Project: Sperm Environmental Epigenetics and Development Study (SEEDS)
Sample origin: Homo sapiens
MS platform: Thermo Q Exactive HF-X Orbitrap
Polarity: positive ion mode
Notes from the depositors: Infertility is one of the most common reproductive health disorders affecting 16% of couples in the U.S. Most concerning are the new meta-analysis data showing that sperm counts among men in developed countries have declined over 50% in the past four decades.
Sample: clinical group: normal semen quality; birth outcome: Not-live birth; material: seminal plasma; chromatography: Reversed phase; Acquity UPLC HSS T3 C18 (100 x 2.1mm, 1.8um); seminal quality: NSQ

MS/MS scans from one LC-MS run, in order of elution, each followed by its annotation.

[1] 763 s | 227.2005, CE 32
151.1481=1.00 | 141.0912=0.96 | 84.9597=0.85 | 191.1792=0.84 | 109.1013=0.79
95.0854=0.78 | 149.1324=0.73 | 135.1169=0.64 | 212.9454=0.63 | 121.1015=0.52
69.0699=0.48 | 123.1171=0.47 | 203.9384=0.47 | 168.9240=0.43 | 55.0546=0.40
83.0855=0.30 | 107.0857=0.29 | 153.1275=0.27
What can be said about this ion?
C14H27O2+; most likely C14H26O2 as [M+H]+. No structure assigned.
Annotated peaks: 55.0546 C4H7+; 69.0699 C5H9+; 83.0855 C6H11+; 95.0854 C7H11+; 107.0857 C8H11+; 109.1013 C8H13+; 121.1015 C9H13+; 123.1171 C9H15+; 141.0912 C8H13O2+ (loss of C6H14); 149.1324 C11H17+ (loss of C3H10O2); 151.1481 C11H19+ (loss of C3H8O2); 153.1275 C10H17O+ (loss of C4H10O); 191.1792 C14H23+ (loss of 2 H2O)

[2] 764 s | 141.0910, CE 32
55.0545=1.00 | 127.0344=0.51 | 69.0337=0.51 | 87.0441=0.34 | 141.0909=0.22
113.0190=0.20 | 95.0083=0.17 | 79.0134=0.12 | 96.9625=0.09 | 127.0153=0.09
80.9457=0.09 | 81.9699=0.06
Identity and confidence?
The ion is C8H13O2+.
Annotated peaks: 55.0545 C4H7+ (loss of C4H6O2); 69.0337 C4H5O+ (loss of C4H8O); 87.0441 C4H7O2+ (loss of C4H6); 141.0909 C8H13O2+ precursor

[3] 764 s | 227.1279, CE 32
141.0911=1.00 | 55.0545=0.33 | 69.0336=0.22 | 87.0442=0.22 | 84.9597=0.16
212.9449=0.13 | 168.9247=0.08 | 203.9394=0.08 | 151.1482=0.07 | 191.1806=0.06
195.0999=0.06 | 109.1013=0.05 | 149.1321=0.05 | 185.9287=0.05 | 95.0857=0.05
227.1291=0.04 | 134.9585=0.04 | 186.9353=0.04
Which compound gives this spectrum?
C12H19O4+; most likely C12H18O4 as [M+H]+. No structure assigned.
Annotated peaks: 55.0545 C4H7+; 69.0336 C4H5O+; 87.0442 C4H7O2+; 95.0857 C7H11+; 109.1013 C8H13+; 141.0911 C8H13O2+ (loss of C4H6O2); 149.1321 C11H17+ (loss of CH2O4); 227.1291 C12H19O4+ precursor
Structure candidates for C12H18O4 [M+H]+, most likely first: 1,3-Butyleneglycol dimethacrylate, C=C(C)C(=O)OCCC(C)OC(=O)C(=C)C 0.34; Butane-1,4-diyl bis(2-methylprop-2-enoate), C=C(C)C(=O)OCCCCOC(=O)C(=C)C 0.27; 4-but-3-enoyloxybutyl but-3-enoate, C=CCC(=O)OCCCCOC(=O)CC=C 0.06; [3-[(E)-but-2-enoyl]oxy-2-methylpropyl] (E)-but-2-enoate, CC=CC(=O)OCC(C)COC(=O)C=CC 0.05; other 0.28

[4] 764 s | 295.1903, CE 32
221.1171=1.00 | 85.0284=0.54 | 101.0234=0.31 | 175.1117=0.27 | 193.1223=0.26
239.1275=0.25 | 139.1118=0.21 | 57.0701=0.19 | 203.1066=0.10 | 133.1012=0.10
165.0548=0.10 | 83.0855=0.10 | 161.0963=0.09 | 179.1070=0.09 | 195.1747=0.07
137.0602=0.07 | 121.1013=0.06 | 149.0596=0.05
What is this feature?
C17H27O4+; most likely C17H26O4 as [M+H]+. No structure assigned.
Annotated peaks: 57.0701 C4H9+; 83.0855 C6H11+; 85.0284 C4H5O2+; 101.0234 C4H5O3+; 121.1013 C9H13+; 133.1012 C10H13+; 137.0602 C8H9O2+; 139.1118 C9H15O+; 149.0596 C9H9O2+; 161.0963 C11H13O+; 165.0548 C9H9O3+; 175.1117 C12H15O+; 179.1070 C11H15O2+; 193.1223 C12H17O2+; 195.1747 C13H23O+; 221.1171 C13H17O3+ (loss of C4H10O); 239.1275 C13H19O4+ (loss of C4H8)

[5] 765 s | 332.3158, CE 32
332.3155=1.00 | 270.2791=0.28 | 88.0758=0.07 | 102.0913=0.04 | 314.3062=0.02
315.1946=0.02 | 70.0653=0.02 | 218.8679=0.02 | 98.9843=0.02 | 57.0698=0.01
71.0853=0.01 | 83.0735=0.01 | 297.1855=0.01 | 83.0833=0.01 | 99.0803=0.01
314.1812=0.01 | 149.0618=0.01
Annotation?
C19H42NO3+; most likely C19H41NO3 as [M+H]+. No structure assigned. Class: Organonitrogen compounds.
Annotated peaks: 57.0698 C4H9+; 70.0653 C4H8N+; 71.0853 C5H11+; 88.0758 C4H10NO+; 102.0913 C5H12NO+; 270.2791 C17H36NO+ (loss of C2H6O2); 314.3062 C19H40NO2+ (loss of H2O); 332.3155 C19H42NO3+ precursor
Structure candidates for C19H41NO3 [M+H]+, most likely first: CCCCCCCCCCCCCN(CCO)CCOCCO (in silico) 0.20; other 0.80

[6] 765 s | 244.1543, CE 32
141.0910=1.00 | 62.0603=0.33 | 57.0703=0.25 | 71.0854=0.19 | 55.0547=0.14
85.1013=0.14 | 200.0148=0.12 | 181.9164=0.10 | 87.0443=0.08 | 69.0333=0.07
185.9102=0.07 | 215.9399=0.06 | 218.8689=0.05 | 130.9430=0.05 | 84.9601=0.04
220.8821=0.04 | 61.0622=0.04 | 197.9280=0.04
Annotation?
The ion is C12H22NO4+.
Annotated peaks: 55.0547 C4H7+; 57.0703 C4H9+; 69.0333 C4H5O+; 71.0854 C5H11+; 85.1013 C6H13+; 87.0443 C4H7O2+; 141.0910 C8H13O2+

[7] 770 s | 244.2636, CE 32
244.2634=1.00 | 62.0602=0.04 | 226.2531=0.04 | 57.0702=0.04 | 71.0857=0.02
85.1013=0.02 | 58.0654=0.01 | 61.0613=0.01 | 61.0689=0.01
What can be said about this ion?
C15H34NO+; most likely C15H33NO as [M+H]+. No structure assigned.
Annotated peaks: 57.0702 C4H9+; 58.0654 C3H8N+; 62.0602 C2H8NO+; 71.0857 C5H11+; 85.1013 C6H13+; 226.2531 C15H32N+ (loss of H2O); 244.2634 C15H34NO+ precursor
Structure candidates for C15H33NO [M+H]+, most likely first: 2-(tridecan-2-ylamino)ethanol, CCCCCCCCCCCC(C)NCCO 0.15; other 0.85

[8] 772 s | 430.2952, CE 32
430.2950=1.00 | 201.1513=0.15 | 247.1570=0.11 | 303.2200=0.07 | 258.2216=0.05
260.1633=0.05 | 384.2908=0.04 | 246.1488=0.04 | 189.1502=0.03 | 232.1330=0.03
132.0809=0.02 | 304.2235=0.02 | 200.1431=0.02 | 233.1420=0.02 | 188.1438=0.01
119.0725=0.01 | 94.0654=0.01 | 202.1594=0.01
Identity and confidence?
The ion is C26H40NO4+.
Annotated peaks: 94.0654 C6H8N+; 132.0809 C9H10N+; 188.1438 C13H18N+; 200.1431 C14H18N+; 201.1513 C14H19N+•; 202.1594 C14H20N+; 232.1330 C14H18NO2+; 233.1420 C14H19NO2+•; 246.1488 C15H20NO2+; 247.1570 C15H21NO2+•; 258.2216 C18H28N+; 303.2200 C19H29NO2+•; 384.2908 C25H38NO2+ (loss of CH2O2); 430.2950 C26H40NO4+ precursor

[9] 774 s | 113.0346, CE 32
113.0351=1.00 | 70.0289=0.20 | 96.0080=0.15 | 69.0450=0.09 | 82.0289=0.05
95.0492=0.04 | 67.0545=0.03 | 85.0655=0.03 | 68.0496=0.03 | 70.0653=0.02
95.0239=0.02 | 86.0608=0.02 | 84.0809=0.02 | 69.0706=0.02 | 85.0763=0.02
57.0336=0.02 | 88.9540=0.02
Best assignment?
C4H5N2O2+; most likely C4H4N2O2 as [M+H]+. No structure assigned. Class: Diazines.
Annotated peaks: 57.0336 C3H5O+ (loss of CN2O); 69.0450 C3H5N2+ (loss of CO2); 70.0289 C3H4NO+ (loss of HNCO); 95.0239 C4H3N2O+ (loss of H2O); 96.0080 C4H2NO2+ (loss of NH3); 113.0351 C4H5N2O2+ precursor
Structure candidates for C4H4N2O2 [M+H]+, most likely first: Uracil, O=c1cc[nH]c(=O)[nH]1 0.47; other 0.53

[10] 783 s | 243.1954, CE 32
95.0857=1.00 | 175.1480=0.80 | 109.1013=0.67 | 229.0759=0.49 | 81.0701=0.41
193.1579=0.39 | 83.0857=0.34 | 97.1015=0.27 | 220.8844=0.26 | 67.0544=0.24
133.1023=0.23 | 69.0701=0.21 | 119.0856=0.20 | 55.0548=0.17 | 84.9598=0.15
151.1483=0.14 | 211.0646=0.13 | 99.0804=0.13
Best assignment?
The ion is C14H27O3+.
Annotated peaks: 55.0548 C4H7+; 67.0544 C5H7+; 69.0701 C5H9+; 81.0701 C6H9+; 83.0857 C6H11+; 95.0857 C7H11+; 97.1015 C7H13+; 99.0804 C6H11O+; 109.1013 C8H13+; 119.0856 C9H11+; 151.1483 C11H19+ (loss of C3H8O3); 175.1480 C13H19+ (loss of CH8O3); 193.1579 C13H21O+ (loss of CH6O2)

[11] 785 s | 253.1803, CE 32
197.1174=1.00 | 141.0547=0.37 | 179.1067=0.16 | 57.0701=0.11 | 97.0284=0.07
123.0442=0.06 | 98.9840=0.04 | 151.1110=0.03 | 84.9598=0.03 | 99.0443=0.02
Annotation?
C15H25O3+; most likely C15H24O3 as [M+H]+. No structure assigned.
Annotated peaks: 57.0701 C4H9+; 97.0284 C5H5O2+; 123.0442 C7H7O2+; 141.0547 C7H9O3+; 179.1067 C11H15O2+ (loss of C4H10O); 197.1174 C11H17O3+ (loss of C4H8)
Structure candidates for C15H24O3 [M+H]+, most likely first: 5,7-ditert-butyl-8-oxabicyclo[3.2.1]octane-3,6-dione, CC(C)(C)C1C(=O)C2(C(C)(C)C)CC(=O)CC1O2 0.09; CC(C)(C)CC(=O)C=CC=CC(=O)OC(C)(C)C (in silico) 0.04; other 0.87

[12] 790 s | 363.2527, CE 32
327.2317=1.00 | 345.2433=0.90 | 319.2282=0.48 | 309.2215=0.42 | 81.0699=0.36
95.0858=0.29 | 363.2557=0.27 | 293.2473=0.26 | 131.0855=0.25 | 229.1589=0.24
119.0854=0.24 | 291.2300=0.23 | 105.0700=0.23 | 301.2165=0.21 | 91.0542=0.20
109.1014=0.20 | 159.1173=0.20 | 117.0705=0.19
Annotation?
The ion is C22H35O4+.
Annotated peaks: 81.0699 C6H9+; 91.0542 C7H7+; 95.0858 C7H11+; 105.0700 C8H9+; 109.1014 C8H13+; 117.0705 C9H9+; 119.0854 C9H11+; 131.0855 C10H11+; 159.1173 C12H15+; 229.1589 C16H21O+; 293.2473 C19H33O2+ (loss of C3H2O2); 301.2165 C20H29O2+ (loss of C2H6O2); 309.2215 C22H29O+ (loss of 3 H2O); 327.2317 C22H31O2+ (loss of 2 H2O); 345.2433 C22H33O3+ (loss of H2O); 363.2557 C22H35O4+ precursor

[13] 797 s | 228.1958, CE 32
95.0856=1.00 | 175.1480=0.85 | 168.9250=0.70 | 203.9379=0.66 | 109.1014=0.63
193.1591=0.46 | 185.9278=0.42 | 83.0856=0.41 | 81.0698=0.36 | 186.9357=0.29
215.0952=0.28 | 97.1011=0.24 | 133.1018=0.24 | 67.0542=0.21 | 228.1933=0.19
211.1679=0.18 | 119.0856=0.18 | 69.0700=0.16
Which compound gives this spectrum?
The ion is C13H26NO2+.
Annotated peaks: 67.0542 C5H7+; 69.0700 C5H9+; 81.0698 C6H9+; 83.0856 C6H11+; 95.0856 C7H11+; 97.1011 C7H13+; 109.1014 C8H13+; 119.0856 C9H11+; 133.1018 C10H13+ (loss of C3H13NO2); 175.1480 C13H19+ (loss of 2 H2O + NH3); 193.1591 C13H21O+ (loss of H2O + NH3); 228.1933 C13H26NO2+ precursor

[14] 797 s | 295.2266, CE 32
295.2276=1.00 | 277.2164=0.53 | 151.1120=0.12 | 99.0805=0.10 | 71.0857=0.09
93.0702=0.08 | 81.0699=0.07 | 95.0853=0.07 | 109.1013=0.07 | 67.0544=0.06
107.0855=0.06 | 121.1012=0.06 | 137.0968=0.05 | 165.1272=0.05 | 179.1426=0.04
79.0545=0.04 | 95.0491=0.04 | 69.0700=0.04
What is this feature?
The ion is C18H31O3+. Class: Fatty Acyls.
Annotated peaks: 67.0544 C5H7+; 69.0700 C5H9+; 71.0857 C5H11+; 79.0545 C6H7+; 81.0699 C6H9+; 93.0702 C7H9+; 95.0491 C6H7O+; 95.0853 C7H11+; 99.0805 C6H11O+; 107.0855 C8H11+; 109.1013 C8H13+; 121.1012 C9H13+; 137.0968 C9H13O+; 151.1120 C10H15O+; 165.1272 C11H17O+; 179.1426 C12H19O+; 277.2164 C18H29O2+ (loss of H2O); 295.2276 C18H31O3+ precursor

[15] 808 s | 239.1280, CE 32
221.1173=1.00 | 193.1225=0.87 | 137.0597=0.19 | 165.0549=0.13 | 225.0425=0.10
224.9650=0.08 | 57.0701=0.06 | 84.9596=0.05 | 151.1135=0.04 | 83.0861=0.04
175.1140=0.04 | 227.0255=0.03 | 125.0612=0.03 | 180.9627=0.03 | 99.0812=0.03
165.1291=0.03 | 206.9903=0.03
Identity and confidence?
C13H19O4+; most likely C13H18O4 as [M+H]+. No structure assigned.
Annotated peaks: 57.0701 C4H9+; 83.0861 C6H11+; 137.0597 C8H9O2+; 165.0549 C9H9O3+ (loss of C4H10O); 193.1225 C12H17O2+ (loss of CH2O2); 221.1173 C13H17O3+ (loss of H2O)

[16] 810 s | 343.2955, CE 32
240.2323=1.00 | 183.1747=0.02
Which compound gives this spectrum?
The ion is C19H39N2O3+.
Annotated peaks: 240.2323 C15H30NO+

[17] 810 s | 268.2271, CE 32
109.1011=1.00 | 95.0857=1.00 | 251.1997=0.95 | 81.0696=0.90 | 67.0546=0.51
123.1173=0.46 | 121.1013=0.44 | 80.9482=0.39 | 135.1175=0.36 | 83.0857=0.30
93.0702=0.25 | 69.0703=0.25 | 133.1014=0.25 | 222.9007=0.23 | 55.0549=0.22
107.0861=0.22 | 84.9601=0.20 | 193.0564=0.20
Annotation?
The ion is C16H30NO2+.
Annotated peaks: 55.0549 C4H7+; 67.0546 C5H7+; 69.0703 C5H9+; 81.0696 C6H9+; 83.0857 C6H11+; 93.0702 C7H9+; 95.0857 C7H11+; 107.0861 C8H11+; 109.1011 C8H13+; 121.1013 C9H13+; 123.1173 C9H15+; 133.1014 C10H13+; 135.1175 C10H15+

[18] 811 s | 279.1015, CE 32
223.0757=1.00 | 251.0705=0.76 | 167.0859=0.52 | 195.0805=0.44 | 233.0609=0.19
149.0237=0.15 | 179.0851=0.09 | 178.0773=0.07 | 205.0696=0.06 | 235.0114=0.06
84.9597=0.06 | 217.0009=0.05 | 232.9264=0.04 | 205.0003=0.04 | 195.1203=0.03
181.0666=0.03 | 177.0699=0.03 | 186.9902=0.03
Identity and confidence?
The ion is C18H15O3+.
Annotated peaks: 149.0237 C8H5O3+; 167.0859 C13H11+; 179.0851 C14H11+; 195.0805 C14H11O+ (loss of C4H4O2); 223.0757 C15H11O2+ (loss of C3H4O); 251.0705 C16H11O3+ (loss of C2H4)

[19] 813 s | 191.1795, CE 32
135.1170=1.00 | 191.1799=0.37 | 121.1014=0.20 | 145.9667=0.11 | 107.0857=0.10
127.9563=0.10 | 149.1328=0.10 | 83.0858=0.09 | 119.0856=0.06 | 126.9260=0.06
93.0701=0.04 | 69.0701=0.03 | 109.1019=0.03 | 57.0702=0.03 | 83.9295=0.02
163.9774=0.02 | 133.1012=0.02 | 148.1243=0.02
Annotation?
Ion formula probably C14H23+.
Annotated peaks: 83.0858 C6H11+; 93.0701 C7H9+ (loss of C7H14); 107.0857 C8H11+ (loss of C6H12); 119.0856 C9H11+ (loss of C5H12); 121.1014 C9H13+ (loss of C5H10); 135.1170 C10H15+ (loss of C4H8); 149.1328 C11H17+ (loss of C3H6); 191.1799 C14H23+ precursor

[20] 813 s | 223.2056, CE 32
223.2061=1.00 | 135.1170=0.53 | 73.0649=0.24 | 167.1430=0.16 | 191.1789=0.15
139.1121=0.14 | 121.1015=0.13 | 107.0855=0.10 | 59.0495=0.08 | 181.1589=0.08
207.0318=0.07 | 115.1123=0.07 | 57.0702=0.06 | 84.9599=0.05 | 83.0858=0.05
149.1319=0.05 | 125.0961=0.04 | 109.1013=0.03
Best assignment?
The ion is C15H27O+.
Annotated peaks: 57.0702 C4H9+; 59.0495 C3H7O+; 73.0649 C4H9O+; 83.0858 C6H11+; 107.0855 C8H11+; 109.1013 C8H13+; 115.1123 C7H15O+; 121.1015 C9H13+; 125.0961 C8H13O+ (loss of C7H14); 135.1170 C10H15+ (loss of C5H12O); 139.1121 C9H15O+ (loss of C6H12); 149.1319 C11H17+ (loss of C4H10O); 167.1430 C11H19O+ (loss of C4H8); 181.1589 C12H21O+ (loss of C3H6); 191.1789 C14H23+ (loss of CH4O); 223.2061 C15H27O+ precursor

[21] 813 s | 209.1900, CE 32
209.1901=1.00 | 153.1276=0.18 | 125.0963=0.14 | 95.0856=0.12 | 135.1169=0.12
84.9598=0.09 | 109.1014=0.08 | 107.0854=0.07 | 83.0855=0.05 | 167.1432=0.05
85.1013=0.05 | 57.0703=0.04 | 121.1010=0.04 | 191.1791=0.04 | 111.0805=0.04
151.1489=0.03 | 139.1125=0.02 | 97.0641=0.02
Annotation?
The ion is C14H25O+.
Annotated peaks: 57.0703 C4H9+; 83.0855 C6H11+; 85.1013 C6H13+; 95.0856 C7H11+; 97.0641 C6H9O+; 107.0854 C8H11+; 109.1014 C8H13+; 111.0805 C7H11O+ (loss of C7H14); 121.1010 C9H13+ (loss of C5H12O); 125.0963 C8H13O+ (loss of C6H12); 135.1169 C10H15+ (loss of C4H10O); 139.1125 C9H15O+ (loss of C5H10); 151.1489 C11H19+ (loss of C3H6O); 153.1276 C10H17O+ (loss of C4H8); 167.1432 C11H19O+ (loss of C3H6); 191.1791 C14H23+ (loss of H2O); 209.1901 C14H25O+ precursor

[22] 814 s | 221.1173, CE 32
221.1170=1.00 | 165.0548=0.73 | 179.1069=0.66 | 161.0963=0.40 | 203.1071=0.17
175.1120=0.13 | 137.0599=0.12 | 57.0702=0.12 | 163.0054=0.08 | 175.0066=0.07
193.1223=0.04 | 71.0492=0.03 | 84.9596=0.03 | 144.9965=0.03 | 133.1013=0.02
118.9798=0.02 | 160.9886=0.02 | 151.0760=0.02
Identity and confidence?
The ion is C13H17O3+.
Annotated peaks: 57.0702 C4H9+; 71.0492 C4H7O+; 137.0599 C8H9O2+ (loss of C5H8O); 161.0963 C11H13O+ (loss of C2H4O2); 165.0548 C9H9O3+ (loss of C4H8); 175.1120 C12H15O+ (loss of CH2O2); 179.1069 C11H15O2+ (loss of C2H2O); 193.1223 C12H17O2+ (loss of CO); 203.1071 C13H15O2+ (loss of H2O); 221.1170 C13H17O3+ precursor

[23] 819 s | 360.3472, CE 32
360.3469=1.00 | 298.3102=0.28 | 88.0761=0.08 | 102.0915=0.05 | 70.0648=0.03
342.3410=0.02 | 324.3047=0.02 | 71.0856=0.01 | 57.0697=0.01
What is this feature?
The ion is C21H46NO3+. Class: Organonitrogen compounds.
Annotated peaks: 57.0697 C4H9+; 70.0648 C4H8N+; 71.0856 C5H11+; 88.0761 C4H10NO+; 102.0915 C5H12NO+; 298.3102 C19H40NO+ (loss of C2H6O2); 360.3469 C21H46NO3+ precursor

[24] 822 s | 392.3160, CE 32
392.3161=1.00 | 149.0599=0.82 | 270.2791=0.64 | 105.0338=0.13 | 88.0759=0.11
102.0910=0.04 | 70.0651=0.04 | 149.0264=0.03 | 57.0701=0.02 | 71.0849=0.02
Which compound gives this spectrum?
Ion formula probably C24H42NO3+. Class: Benzene and substituted derivatives.
Annotated peaks: 70.0651 C4H8N+; 88.0759 C4H10NO+; 102.0910 C5H12NO+; 105.0338 C7H5O+; 149.0599 C9H9O2+; 270.2791 C17H36NO+; 392.3161 C24H42NO3+ precursor
Structure candidates for C24H41NO3 [M+H]+, most likely first: CCCCCCCCCCCCCN(CCO)CCOC(=O)c1ccccc1 (in silico) 0.19; other 0.81

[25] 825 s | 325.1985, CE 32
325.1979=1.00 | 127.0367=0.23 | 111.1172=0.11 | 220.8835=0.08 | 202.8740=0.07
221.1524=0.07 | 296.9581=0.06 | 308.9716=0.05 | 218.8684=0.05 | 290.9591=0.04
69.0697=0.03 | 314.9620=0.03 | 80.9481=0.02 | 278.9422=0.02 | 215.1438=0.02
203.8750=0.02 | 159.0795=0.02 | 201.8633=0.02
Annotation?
C16H30NaO5+; most likely C16H30O5 as [M+Na]+. No structure assigned. Class: Carboxylic acids and derivatives.
Annotated peaks: 69.0697 C5H9+; 111.1172 C8H15+; 127.0367 C4H8NaO3+; 215.1438 C15H19O+; 221.1524 C12H22NaO2+; 325.1979 C16H30NaO5+ precursor
Structure candidates for C16H30O5 [M+Na]+, most likely first: CC(C)C(=O)OCC(C)(C)C(OC(=O)C(C)(C)O)C(C)C (in silico) 0.07; CC(C)C(=O)OC(C(C)C)C(C)(C)COC(=O)C(C)(C)O (in silico) 0.03; other 0.90

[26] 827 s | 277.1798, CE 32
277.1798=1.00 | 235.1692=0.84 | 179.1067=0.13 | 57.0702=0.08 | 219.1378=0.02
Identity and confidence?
The ion is C17H25O3+.
Annotated peaks: 57.0702 C4H9+; 179.1067 C11H15O2+ (loss of C6H10O); 235.1692 C15H23O2+ (loss of C2H2O); 277.1798 C17H25O3+ precursor

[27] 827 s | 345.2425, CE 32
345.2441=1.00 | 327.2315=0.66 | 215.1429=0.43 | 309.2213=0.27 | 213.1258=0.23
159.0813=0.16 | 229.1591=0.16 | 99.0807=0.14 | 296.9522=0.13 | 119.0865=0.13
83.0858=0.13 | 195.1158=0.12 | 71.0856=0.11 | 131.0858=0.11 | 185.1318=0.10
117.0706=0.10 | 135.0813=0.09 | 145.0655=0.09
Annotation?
The ion is C22H33O3+.
Annotated peaks: 71.0856 C5H11+; 83.0858 C6H11+; 99.0807 C6H11O+; 117.0706 C9H9+; 119.0865 C9H11+; 131.0858 C10H11+; 135.0813 C9H11O+; 145.0655 C10H9O+; 159.0813 C11H11O+; 185.1318 C14H17+; 215.1429 C15H19O+; 229.1591 C16H21O+; 309.2213 C22H29O+ (loss of 2 H2O); 327.2315 C22H31O2+ (loss of H2O); 345.2441 C22H33O3+ precursor

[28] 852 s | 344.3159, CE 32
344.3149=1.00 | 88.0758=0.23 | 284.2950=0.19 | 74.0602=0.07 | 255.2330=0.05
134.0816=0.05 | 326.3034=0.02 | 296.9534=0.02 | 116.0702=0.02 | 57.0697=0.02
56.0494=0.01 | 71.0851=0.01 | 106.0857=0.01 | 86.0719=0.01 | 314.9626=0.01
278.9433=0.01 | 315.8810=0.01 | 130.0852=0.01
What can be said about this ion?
C20H42NO3+; most likely C20H41NO3 as [M+H]+. No structure assigned.
Annotated peaks: 56.0494 C3H6N+; 57.0697 C4H9+; 71.0851 C5H11+; 74.0602 C3H8NO+; 88.0758 C4H10NO+; 106.0857 C4H12NO2+; 116.0702 C5H10NO2+; 134.0816 C5H12NO3+; 255.2330 C16H31O2+ (loss of C4H11NO); 284.2950 C18H38NO+ (loss of C2H4O2); 344.3149 C20H42NO3+ precursor

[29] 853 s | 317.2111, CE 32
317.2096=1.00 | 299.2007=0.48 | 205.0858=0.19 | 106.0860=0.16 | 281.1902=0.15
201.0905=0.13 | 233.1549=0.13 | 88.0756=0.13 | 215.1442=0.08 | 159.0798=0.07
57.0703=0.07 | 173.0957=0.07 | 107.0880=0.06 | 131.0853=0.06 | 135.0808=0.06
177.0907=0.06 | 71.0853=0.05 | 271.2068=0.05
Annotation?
The ion is C20H29O3+.
Annotated peaks: 57.0703 C4H9+; 71.0853 C5H11+; 131.0853 C10H11+; 135.0808 C9H11O+; 159.0798 C11H11O+; 173.0957 C12H13O+; 177.0907 C11H13O2+; 201.0905 C13H13O2+; 205.0858 C12H13O3+; 215.1442 C15H19O+; 271.2068 C19H27O+ (loss of CH2O2); 281.1902 C20H25O+ (loss of 2 H2O); 299.2007 C20H27O2+ (loss of H2O); 317.2096 C20H29O3+ precursor
